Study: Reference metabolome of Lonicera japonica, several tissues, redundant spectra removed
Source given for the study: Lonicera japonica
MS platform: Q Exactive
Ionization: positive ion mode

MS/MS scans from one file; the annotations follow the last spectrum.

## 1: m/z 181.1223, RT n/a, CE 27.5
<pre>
93.0704 / 100 [C7H9+ (loss of C4H8O2)];
134.9966 / 74;
163.1118 / 72 [C11H15O+ (loss of H2O)];
121.0650 / 68 [C8H9O+ (loss of C3H8O)];
95.0861 / 67 [C7H11+ (loss of C4H6O2)];
116.9862 / 65;
91.0548 / 62 [C7H7+ (loss of C4H10O2)];
79.0549 / 57 [C6H7+];
98.9758 / 55;
135.1169 / 52 [C10H15+ (loss of CH2O2)];
107.0859 / 46 [C8H11+ (loss of C3H6O2)];
149.0598 / 45;
121.1014 / 36 [C9H13+ (loss of C2H4O2)];
81.0705 / 35 [C6H9+];
95.0497 / 35 [C6H7O+ (loss of C5H10O)];
145.1012 / 35 [C11H13+ (loss of 2 H2O)];
67.0550 / 34 [C5H7+];
181.1221 / 34 [C11H17O2+ (precursor)]
</pre>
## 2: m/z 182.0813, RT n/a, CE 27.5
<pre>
136.0758 / 100 [C8H10NO+ (loss of CH2O2)];
91.0548 / 35 [C7H7+ (loss of C2H5NO3)];
119.0494 / 35 [C8H7O+ (loss of CH5NO2)];
123.0443 / 15 [C7H7O2+ (loss of C2H5NO)];
95.0497 / 8 [C6H7O+ (loss of C3H5NO2)];
165.0547 / 7 [C9H9O3+ (loss of NH3)];
147.0441 / 7 [C9H7O2+ (loss of H2O + NH3)];
182.0806 / 6 [C9H12NO3+ (precursor)];
56.9656 / 3;
118.0653 / 3 [C8H8N+ (loss of CH2O2 + H2O)];
109.0656 / 3 [C7H9O+ (loss of C2H3NO2)];
98.9759 / 3;
105.0339 / 2;
164.0702 / 2;
116.9862 / 2;
137.0796 / 2;
137.0604 / 2 [C8H9O2+ (loss of CH3NO)]
</pre>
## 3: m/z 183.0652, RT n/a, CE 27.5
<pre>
95.0497 / 100 [C6H7O+ (loss of C3H4O3)];
123.0443 / 80 [C7H7O2+ (loss of C2H4O2)];
140.0468 / 31 [C7H8O3+•];
155.0703 / 19 [C8H11O3+ (loss of CO)];
53.0395 / 13 [C4H5+];
67.0550 / 9 [C5H7+];
105.0451 / 6;
65.0394 / 6 [C5H5+];
183.0654 / 5 [C9H11O4+ (precursor)];
125.0235 / 5 [C6H5O3+ (loss of C3H6O)];
55.0187 / 3 [C3H3O+];
105.0341 / 3;
81.0343 / 2 [C5H5O+]
</pre>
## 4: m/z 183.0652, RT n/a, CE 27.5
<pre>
95.0497 / 100 [C6H7O+ (loss of C3H4O3)];
123.0443 / 71 [C7H7O2+ (loss of C2H4O2)];
140.0468 / 28 [C7H8O3+•];
141.0547 / 18 [C7H9O3+ (loss of C2H2O)];
155.0703 / 17 [C8H11O3+ (loss of CO)];
53.0395 / 14 [C4H5+];
67.0551 / 13 [C5H7+];
111.0445 / 7;
137.0598 / 7;
125.0236 / 6 [C6H5O3+ (loss of C3H6O)];
81.0342 / 6 [C5H5O+];
183.0655 / 6 [C9H11O4+ (precursor)];
105.0450 / 6;
65.0395 / 5 [C5H5+];
155.0346 / 4;
55.0188 / 4 [C3H3O+];
91.0549 / 4;
105.0338 / 3
</pre>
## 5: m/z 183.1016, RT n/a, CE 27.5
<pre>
95.0497 / 100 [C6H7O+ (loss of C4H8O2)];
123.0442 / 65 [C7H7O2+ (loss of C3H8O)];
91.0548 / 42 [C7H7+ (loss of C3H8O3)];
67.0550 / 40 [C5H7+];
93.0704 / 35 [C7H9+ (loss of C3H6O3)];
79.0549 / 30 [C6H7+];
109.0652 / 22 [C7H9O+ (loss of C3H6O2)];
141.0545 / 20 [C7H9O3+ (loss of C3H6)];
140.0469 / 18 [C7H8O3+•];
119.0858 / 17 [C9H11+ (loss of CH2O2 + H2O)];
151.0754 / 16 [C9H11O2+ (loss of CH4O)];
155.0703 / 15 [C8H11O3+ (loss of C2H4)];
53.0395 / 14 [C4H5+];
81.0705 / 13 [C6H9+];
105.0703 / 13 [C8H9+ (loss of C2H6O3)];
95.0860 / 12 [C7H11+ (loss of C3H4O3)];
137.0962 / 12 [C9H13O+ (loss of CH2O2)];
111.0443 / 11 [C6H7O2+ (loss of C4H8O)]
</pre>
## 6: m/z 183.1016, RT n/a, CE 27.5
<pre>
95.0497 / 100 [C6H7O+ (loss of C4H8O2)];
123.0443 / 67 [C7H7O2+ (loss of C3H8O)];
81.0705 / 57 [C6H9+];
93.0704 / 40 [C7H9+ (loss of C3H6O3)];
67.0551 / 38 [C5H7+];
119.0858 / 26 [C9H11+ (loss of CH2O2 + H2O)];
95.0860 / 24 [C7H11+ (loss of C3H4O3)];
79.0549 / 24 [C6H7+];
109.1015 / 22 [C8H13+ (loss of C2H2O3)];
140.0469 / 22 [C7H8O3+•];
109.0652 / 19 [C7H9O+ (loss of C3H6O2)];
91.0548 / 16 [C7H7+ (loss of C3H8O3)];
183.1017 / 16 [C10H15O3+ (precursor)];
151.0754 / 16 [C9H11O2+ (loss of CH4O)];
155.0703 / 14 [C8H11O3+ (loss of C2H4)];
137.0962 / 11 [C9H13O+ (loss of CH2O2)];
165.0548 / 11;
53.0395 / 11 [C4H5+]
</pre>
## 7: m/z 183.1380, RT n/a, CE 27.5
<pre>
81.0706 / 100 [C6H9+];
95.0497 / 69 [C6H7O+ (loss of C5H12O)];
147.1169 / 57 [C11H15+ (loss of 2 H2O)];
123.1170 / 50 [C9H15+ (loss of C2H4O2)];
123.0444 / 43;
105.0340 / 42;
67.0551 / 37 [C5H7+];
105.0703 / 35 [C8H9+ (loss of C3H10O2)];
121.1014 / 30 [C9H13+ (loss of C2H6O2)];
165.1277 / 27 [C11H17O+ (loss of H2O)];
119.0859 / 25 [C9H11+ (loss of C2H8O2)];
95.0860 / 24 [C7H11+ (loss of C4H8O2)];
98.9846 / 22;
69.0707 / 21 [C5H9+];
79.0549 / 21 [C6H7+];
93.0705 / 19 [C7H9+ (loss of C4H10O2)];
140.0467 / 19;
107.0860 / 18 [C8H11+ (loss of C3H8O2)]
</pre>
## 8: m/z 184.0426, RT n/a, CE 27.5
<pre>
88.0221 / 100 [C3H6NS+ (loss of C5H4O2)];
97.0289 / 23 [C5H5O2+ (loss of C3H5NS)];
184.0427 / 22 [C8H10NO2S+ (precursor)];
124.0395 / 21 [C6H6NO2+ (loss of C2H4S)];
69.0343 / 6 [C4H5O+];
61.0115 / 6 [C2H5S+]
</pre>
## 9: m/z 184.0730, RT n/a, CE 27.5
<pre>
86.0971 / 100 [C5H12N+ (loss of H3PO4)];
184.0734 / 93 [C5H15NO4P+ (precursor)];
125.0000 / 81 [C2H6O4P+ (loss of C3H9N)];
98.9847 / 18 [H4O4P+ (loss of C5H11N)];
60.0816 / 18 [C3H10N+ protonated trimethylamine];
71.0737 / 11;
101.9503 / 7;
137.9709 / 5;
119.9608 / 4;
104.1076 / 3 [C5H14NO+ choline];
155.9816 / 2
</pre>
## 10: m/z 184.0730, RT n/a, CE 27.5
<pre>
86.0970 / 100 [C5H12N+ (loss of H3PO4)];
184.0733 / 85 [C5H15NO4P+ (precursor)];
125.0000 / 83 [C2H6O4P+ (loss of C3H9N)];
98.9846 / 19 [H4O4P+ (loss of C5H11N)];
60.0816 / 18 [C3H10N+ protonated trimethylamine];
71.0737 / 11;
104.1074 / 4 [C5H14NO+ choline]
</pre>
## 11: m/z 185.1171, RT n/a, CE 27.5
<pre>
81.0705 / 100 [C6H9+];
121.1013 / 60 [C9H13+ (loss of CH2O2 + H2O)];
93.0704 / 56 [C7H9+ (loss of C3H8O3)];
167.1066 / 32 [C10H15O2+ (loss of H2O)];
185.1172 / 28 [C10H17O3+ (precursor)];
79.0549 / 27 [C6H7+];
139.1118 / 21 [C9H15O+ (loss of CH2O2)];
95.0860 / 19 [C7H11+ (loss of C3H6O3)];
109.1015 / 13 [C8H13+ (loss of C2H4O3)];
125.0599 / 13 [C7H9O2+ (loss of C3H8O)];
67.0550 / 11 [C5H7+];
107.0858 / 10 [C8H11+ (loss of C2H6O3)];
123.1170 / 10 [C9H15+ (loss of CH2O3)];
69.0706 / 8 [C5H9+];
149.0961 / 8 [C10H13O+ (loss of 2 H2O)];
57.0343 / 6 [C3H5O+];
97.0652 / 6 [C6H9O+ (loss of C4H8O2)];
105.0703 / 6 [C8H9+ (loss of C2H8O3)]
</pre>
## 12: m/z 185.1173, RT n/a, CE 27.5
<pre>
81.0705 / 100 [C6H9+];
93.0704 / 49 [C7H9+ (loss of C3H8O3)];
121.1014 / 44 [C9H13+ (loss of CH2O2 + H2O)];
79.0549 / 23 [C6H7+];
185.1174 / 21 [C10H17O3+ (precursor)];
95.0861 / 20 [C7H11+ (loss of C3H6O3)];
139.1119 / 15;
109.1016 / 12 [C8H13+ (loss of C2H4O3)];
125.0599 / 11 [C7H9O2+ (loss of C3H8O)];
123.1171 / 10 [C9H15+ (loss of CH2O3)];
67.0550 / 10 [C5H7+];
167.1068 / 9 [C10H15O2+ (loss of H2O)];
69.0707 / 7 [C5H9+];
97.0654 / 6;
57.0344 / 5 [C3H5O+];
91.0548 / 5 [C7H7+ (loss of C3H10O3)];
105.0703 / 5 [C8H9+ (loss of C2H8O3)];
149.0961 / 4
</pre>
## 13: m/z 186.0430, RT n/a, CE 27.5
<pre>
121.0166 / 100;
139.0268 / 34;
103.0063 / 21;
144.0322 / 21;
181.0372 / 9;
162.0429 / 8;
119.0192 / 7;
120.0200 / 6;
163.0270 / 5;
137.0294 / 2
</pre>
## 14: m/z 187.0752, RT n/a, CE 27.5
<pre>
187.0753 / 100 [C12H11O2+ (precursor)];
144.0570 / 45 [C10H8O+•];
172.0519 / 41 [C11H8O2+•];
159.0806 / 3 [C11H11O+ (loss of CO)];
131.0493 / 2 [C9H7O+ (loss of C3H4O)];
131.0859 / 2;
129.0698 / 2;
91.0546 / 1;
115.0543 / 1;
145.0604 / 1;
103.0545 / 1;
116.0625 / 1;
141.0697 / 1;
173.0553 / 1
</pre>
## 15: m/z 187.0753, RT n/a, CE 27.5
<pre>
187.0753 / 100 [C12H11O2+ (precursor)];
159.0805 / 82 [C11H11O+ (loss of CO)];
144.0570 / 31 [C10H8O+•];
129.0700 / 19 [C10H9+ (loss of C2H2O2)];
128.0621 / 16 [C10H8+•];
116.0623 / 14 [C9H8+•];
91.0548 / 13 [C7H7+ (loss of C5H4O2)];
131.0856 / 12 [C10H11+ (loss of C2O2)];
156.0568 / 9 [C11H8O+•];
172.0519 / 8;
131.0492 / 7 [C9H7O+ (loss of C3H4O)];
145.0651 / 5 [C10H9O+ (loss of C2H2O)];
115.0542 / 4 [C9H7+ (loss of C3H4O2)];
159.1164 / 4;
103.0547 / 4 [C8H7+ (loss of C4H4O2)];
145.1016 / 3;
155.0605 / 3;
160.0837 / 3
</pre>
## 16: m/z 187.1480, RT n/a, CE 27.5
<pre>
145.1011 / 100 [C11H13+ (loss of C3H6)];
187.1480 / 51 [C14H19+ (precursor)];
159.1168 / 14 [C12H15+ (loss of C2H4)];
105.0702 / 11 [C8H9+ (loss of C6H10)];
131.0857 / 9 [C10H11+ (loss of C4H8)];
143.0855 / 9 [C11H11+ (loss of C3H8)];
119.0857 / 9 [C9H11+ (loss of C5H8)];
157.1013 / 9 [C12H13+ (loss of C2H6)];
172.1246 / 8;
130.0778 / 7;
117.0701 / 6 [C9H9+ (loss of C5H10)];
172.0883 / 5;
169.1012 / 5;
158.1092 / 5;
129.0699 / 4 [C10H9+ (loss of C4H10)];
57.0708 / 4 [C4H9+];
91.0546 / 4 [C7H7+ (loss of C7H12)];
81.0704 / 3
</pre>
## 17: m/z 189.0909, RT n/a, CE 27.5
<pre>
189.0910 / 100 [C12H13O2+ (precursor)];
161.0960 / 83 [C11H13O+ (loss of CO)];
161.0598 / 75 [C10H9O2+ (loss of C2H4)];
129.0701 / 37 [C10H9+ (loss of C2H4O2)];
91.0548 / 21 [C7H7+ (loss of C5H6O2)];
146.0726 / 21 [C10H10O+•];
174.0677 / 20 [C11H10O2+•];
128.0622 / 18 [C10H8+•];
105.0703 / 17 [C8H9+ (loss of C4H4O2)];
131.0493 / 14 [C9H7O+ (loss of C3H6O)];
148.0519 / 12 [C9H8O2+•];
157.0648 / 11 [C11H9O+ (loss of CH4O)];
121.0648 / 9 [C8H9O+ (loss of C4H4O)];
131.0856 / 9 [C10H11+ (loss of C2H2O2)];
133.1012 / 8 [C10H13+ (loss of C2O2)];
119.0855 / 7 [C9H11+ (loss of C3H2O2)];
145.0648 / 6 [C10H9O+ (loss of C2H4O)];
119.0495 / 6 [C8H7O+ (loss of C4H6O)]
</pre>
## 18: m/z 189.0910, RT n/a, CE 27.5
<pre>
189.0910 / 100 [C12H13O2+ (precursor)];
161.0961 / 75 [C11H13O+ (loss of CO)];
161.0598 / 66 [C10H9O2+ (loss of C2H4)];
129.0700 / 36 [C10H9+ (loss of C2H4O2)];
174.0676 / 22 [C11H10O2+•];
91.0548 / 20 [C7H7+ (loss of C5H6O2)];
146.0726 / 18 [C10H10O+•];
131.0492 / 15 [C9H7O+ (loss of C3H6O)];
105.0703 / 14 [C8H9+ (loss of C4H4O2)];
157.0649 / 14 [C11H9O+ (loss of CH4O)];
128.0623 / 14 [C10H8+•];
148.0518 / 12 [C9H8O2+•];
131.0855 / 10 [C10H11+ (loss of C2H2O2)];
121.0650 / 10 [C8H9O+ (loss of C4H4O)];
145.0651 / 7 [C10H9O+ (loss of C2H4O)];
133.1012 / 6 [C10H13+ (loss of C2O2)];
119.0858 / 6 [C9H11+ (loss of C3H2O2)];
119.0494 / 5 [C8H7O+ (loss of C4H6O)]
</pre>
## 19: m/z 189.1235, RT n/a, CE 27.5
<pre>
86.0971 / 100 [C5H12N+];
162.0550 / 15;
56.9656 / 12;
98.9757 / 7;
116.9863 / 7;
97.0289 / 5 [C5H5O2+ (loss of C3H12N2O)];
134.9966 / 5;
85.0291 / 4 [C4H5O2+];
163.0280 / 4;
154.0387 / 4;
69.0344 / 4;
119.0188 / 3;
84.0814 / 3;
163.0442 / 3;
72.0816 / 3;
189.1261 / 3;
73.0291 / 2;
177.0599 / 2
</pre>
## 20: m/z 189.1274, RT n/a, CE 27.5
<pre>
189.1275 / 100 [C13H17O+ (precursor)];
119.0858 / 39 [C9H11+ (loss of C4H6O)];
174.1040 / 36 [C12H14O+•];
105.0703 / 24 [C8H9+ (loss of C5H8O)];
161.1327 / 24 [C12H17+ (loss of CO)];
171.1169 / 23 [C13H15+ (loss of H2O)];
147.0804 / 21 [C10H11O+ (loss of C3H6)];
147.1169 / 21 [C11H15+ (loss of C2H2O)];
156.0935 / 19 [C12H12+•];
159.0806 / 19 [C11H11O+ (loss of C2H6)];
133.1013 / 17 [C10H13+ (loss of C3H4O)];
161.0962 / 17 [C11H13O+ (loss of C2H4)];
131.0857 / 14 [C10H11+ (loss of C3H6O)];
91.0548 / 12 [C7H7+ (loss of C6H10O)];
161.0598 / 9;
160.0883 / 8 [C11H12O+•];
69.0344 / 6 [C4H5O+];
143.0858 / 6 [C11H11+ (loss of C2H6O)]
</pre>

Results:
1 (181.1223): The ion is C11H17O2+.
2 (182.0813): Tyrosine, C9H11NO3, [M+H]+, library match (level 2). SMILES NC(Cc1ccc(O)cc1)C(=O)O Ambiguous: 3-Hydroxyphenylalanine (NC(Cc1cccc(O)c1)C(=O)O) fits too.
3 (183.0652): Level 2: Syringaldehyde | C9H10O4 | [M+H]+ | COc1cc(C=O)cc(OC)c1O
4 (183.0652): Neutral formula C9H10O4 ([M+H]+); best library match Syringaldehyde, SMILES COc1cc(C=O)cc(OC)c1O.
5 (183.1016): C10H15O3+; most likely C10H14O3 as [M+H]+. No structure assigned. (p = 0.92)
6 (183.1016): C10H15O3+; most likely C10H14O3 as [M+H]+. No structure assigned.
7 (183.1380): The ion is C11H19O2+.
8 (184.0426): C8H10NO2S+; most likely C8H9NO2S as [M+H]+. No structure assigned. (p = 0.95).
Possible structures for C8H9NO2S [M+H]+ (probability): 2-sulfanylethyl pyridine-2-carboxylate, O=C(OCCS)c1ccccn1: 0.14 | N,N-dimethyl-6-oxopyran-2-carbothioamide, CN(C)C(=S)c1cccc(=O)o1: 0.08 | oxisuran, C[S+]([O-])CC(=O)c1ccccn1: 0.03 | none of these: 0.75
9 (184.0730): Phosphocholine, C5H15NO4P, [M]+, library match (level 2). SMILES OP(=O)(O)OCC[N+](C)(C)C
10 (184.0730): [M]+ of Phosphocholine (C5H15NO4P); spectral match. C[N+](C)(C)CCOP(=O)(O)O
11 (185.1171): C10H17O3+; most likely C10H16O3 as [M+H]+. No structure assigned. (p = 0.92)
12 (185.1173): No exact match. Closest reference: Myrtenal, CC1(C)C2CC=C(C=O)C1C2 ([M+H]+ 151.1117), shifted by +34.0055 (+H2O2). Formula C10H16O3, [M+H]+. The formula is firmer than the structure.
13 (186.0430): No confident match or formula.
14 (187.0752): The ion is C12H11O2+.
15 (187.0753): The ion is C12H11O2+. (p = 1.00)
16 (187.1480): The ion is C14H19+.
17 (189.0909): The ion is C12H13O2+.
18 (189.0910): The ion is C12H13O2+. (p = 1.00)
19 (189.1235): C8H17N2O3+; most likely C8H16N2O3 as [M+H]+. No structure assigned.
20 (189.1274): The ion is C13H17O+.
